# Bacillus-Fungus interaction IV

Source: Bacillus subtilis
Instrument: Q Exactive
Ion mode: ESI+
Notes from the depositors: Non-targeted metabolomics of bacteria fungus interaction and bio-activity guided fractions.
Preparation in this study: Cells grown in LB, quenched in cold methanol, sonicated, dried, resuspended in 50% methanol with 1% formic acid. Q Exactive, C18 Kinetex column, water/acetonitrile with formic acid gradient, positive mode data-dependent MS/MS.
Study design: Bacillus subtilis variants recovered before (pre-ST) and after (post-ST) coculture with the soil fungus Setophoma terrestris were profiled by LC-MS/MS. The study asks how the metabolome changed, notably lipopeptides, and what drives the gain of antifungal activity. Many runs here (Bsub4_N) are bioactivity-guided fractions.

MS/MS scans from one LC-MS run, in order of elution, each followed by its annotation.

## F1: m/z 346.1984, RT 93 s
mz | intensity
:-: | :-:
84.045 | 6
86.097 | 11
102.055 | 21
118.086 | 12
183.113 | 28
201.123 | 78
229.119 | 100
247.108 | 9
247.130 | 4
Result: C15H28N3O6+; most likely C15H27N3O6 as [M+H]+. No structure assigned. Class: Polypeptides.
Peak assignments: 247.130 C10H19N2O5+ (C5H9NO lost); 247.108 C13H15N2O3+ (C2H13NO3 lost); 229.119 C10H17N2O4+ (C5H11NO2 lost); 201.123 C9H17N2O3+ (C6H11NO3 lost); 183.113 C9H15N2O2+ (C6H13NO4 lost); 118.086 C5H12NO2+; 102.055 C4H8NO2+; 86.097 C5H12N+; 84.045 C4H6NO+
Possible structures for C15H27N3O6 [M+H]+ (probability): Glu-Val-Val, CC(C)C(NC(=O)C(NC(=O)C(N)CCC(=O)O)C(C)C)C(=O)O: 45%; Val-Glu-Val, CC(C)C(N)C(=O)NC(CCC(=O)O)C(=O)NC(C(=O)O)C(C)C: 4%; Leu-Asp-Val, CC(C)CC(N)C(=O)NC(CC(=O)O)C(=O)NC(C(=O)O)C(C)C: 3%; not listed: 48%

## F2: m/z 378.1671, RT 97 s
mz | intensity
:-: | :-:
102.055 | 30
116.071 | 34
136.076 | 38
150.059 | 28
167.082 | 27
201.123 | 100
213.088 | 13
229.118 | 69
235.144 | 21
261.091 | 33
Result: C15H28N3O6S+; most likely C15H27N3O6S as [M+H]+. No structure assigned. Class: Polypeptides.
Peak assignments: 261.091 C10H17N2O4S+ (C5H11NO2 lost); 235.144 C13H19N2O2+ (C2H9NO4S lost); 229.118 C10H17N2O4+ (C5H11NO2S lost); 213.088 C9H13N2O4+ (C6H15NO2S lost); 201.123 C9H17N2O3+ (C6H11NO3S lost); 167.082 C8H11N2O2+; 150.059 C5H12NO2S+; 136.076 C8H10NO+; 116.071 C5H10NO2+; 102.055 C4H8NO2+
Possible structures for C15H27N3O6S [M+H]+ (probability): Val-Glu-Met, CSCCC(NC(=O)C(CCC(=O)O)NC(=O)C(N)C(C)C)C(=O)O: 44%; Glu-Val-Met, CSCCC(NC(=O)C(NC(=O)C(N)CCC(=O)O)C(C)C)C(=O)O: 3%; not listed: 53%

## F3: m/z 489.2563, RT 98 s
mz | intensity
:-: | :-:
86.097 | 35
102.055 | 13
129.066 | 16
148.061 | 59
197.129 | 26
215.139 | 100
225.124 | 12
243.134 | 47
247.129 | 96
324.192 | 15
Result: C21H37N4O9+; most likely C21H36N4O9 as [M+H]+. No structure assigned. Class: Polypeptides.
Peak assignments: 324.192 C16H26N3O4+ (C5H11NO5 lost); 247.129 C10H19N2O5+; 243.134 C11H19N2O4+; 225.124 C11H17N2O3+; 215.139 C10H19N2O3+; 197.129 C10H17N2O2+; 148.061 C5H10NO4+; 129.066 C5H9N2O2+; 102.055 C4H8NO2+; 86.097 C5H12N+

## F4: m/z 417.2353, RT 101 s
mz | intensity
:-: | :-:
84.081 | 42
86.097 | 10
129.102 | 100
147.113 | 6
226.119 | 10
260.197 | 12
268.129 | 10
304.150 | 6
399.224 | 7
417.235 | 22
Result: C18H33N4O7+; most likely C18H32N4O7 as [M+H]+. No structure assigned. Class: Polypeptides.
Peak assignments: 417.235 precursor; 399.224 C18H31N4O6+ (H2O lost); 304.150 C12H22N3O6+ (C6H11NO lost); 268.129 C12H18N3O4+ (C6H15NO3 lost); 260.197 C12H26N3O3+ (C6H7NO4 lost); 226.119 C10H16N3O3+ (C8H17NO4 lost); 147.113 C6H15N2O2+; 129.102 C6H13N2O+; 86.097 C5H12N+; 84.081 C5H10N+

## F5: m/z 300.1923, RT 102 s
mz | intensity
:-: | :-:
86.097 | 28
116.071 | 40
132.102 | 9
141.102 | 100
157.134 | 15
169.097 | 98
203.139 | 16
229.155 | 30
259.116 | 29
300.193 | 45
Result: C14H26N3O4+; most likely C14H25N3O4 as [M+H]+. No structure assigned. Class: Carboxylic acids and derivatives.
Peak assignments: 300.193 precursor; 229.155 C11H21N2O3+ (C3H5NO lost); 203.139 C9H19N2O3+ (C5H7NO lost); 169.097 C8H13N2O2+ (C6H13NO2 lost); 157.134 C8H17N2O+ (C6H9NO3 lost); 141.102 C7H13N2O+ (C7H13NO3 lost); 132.102 C6H14NO2+ (C8H12N2O2 lost); 116.071 C5H10NO2+ (C9H16N2O2 lost); 86.097 C5H12N+

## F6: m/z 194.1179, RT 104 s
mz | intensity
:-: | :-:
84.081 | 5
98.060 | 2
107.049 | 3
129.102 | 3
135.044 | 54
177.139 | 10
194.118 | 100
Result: Composition C11H16NO2+; not identified further.
Peak assignments: 194.118 precursor; 135.044 C8H7O2+ (C3H9N lost); 107.049 C7H7O+ (C4H9NO lost); 98.060 C5H8NO+ (C6H8O lost); 84.081 C5H10N+ (C6H6O2 lost)

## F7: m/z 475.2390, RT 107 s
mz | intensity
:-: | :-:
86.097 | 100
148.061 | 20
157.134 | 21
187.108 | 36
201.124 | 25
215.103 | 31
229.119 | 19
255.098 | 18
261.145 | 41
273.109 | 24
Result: C20H35N4O9+; most likely C20H34N4O9 as [M+H]+. No structure assigned. Class: Polypeptides.
Peak assignments: 273.109 C11H17N2O6+; 261.145 C11H21N2O5+; 255.098 C11H15N2O5+; 229.119 C10H17N2O4+; 215.103 C9H15N2O4+; 201.124 C9H17N2O3+; 187.108 C8H15N2O3+; 157.134 C8H17N2O+; 148.061 C5H10NO4+; 86.097 C5H12N+

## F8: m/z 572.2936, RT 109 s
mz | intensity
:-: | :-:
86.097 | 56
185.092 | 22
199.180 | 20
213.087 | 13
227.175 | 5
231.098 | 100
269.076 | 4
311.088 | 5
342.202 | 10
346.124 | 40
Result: C25H42N5O10+; most likely C25H41N5O10 as [M+H]+. No structure assigned. Class: Polypeptides.
Peak assignments: 346.124 C13H20N3O8+; 342.202 C16H28N3O5+; 311.088 C13H15N2O7+; 269.076 C11H13N2O6+; 231.098 C9H15N2O5+; 227.175 C12H23N2O2+; 213.087 C9H13N2O4+; 199.180 C11H23N2O+; 185.092 C8H13N2O3+; 86.097 C5H12N+
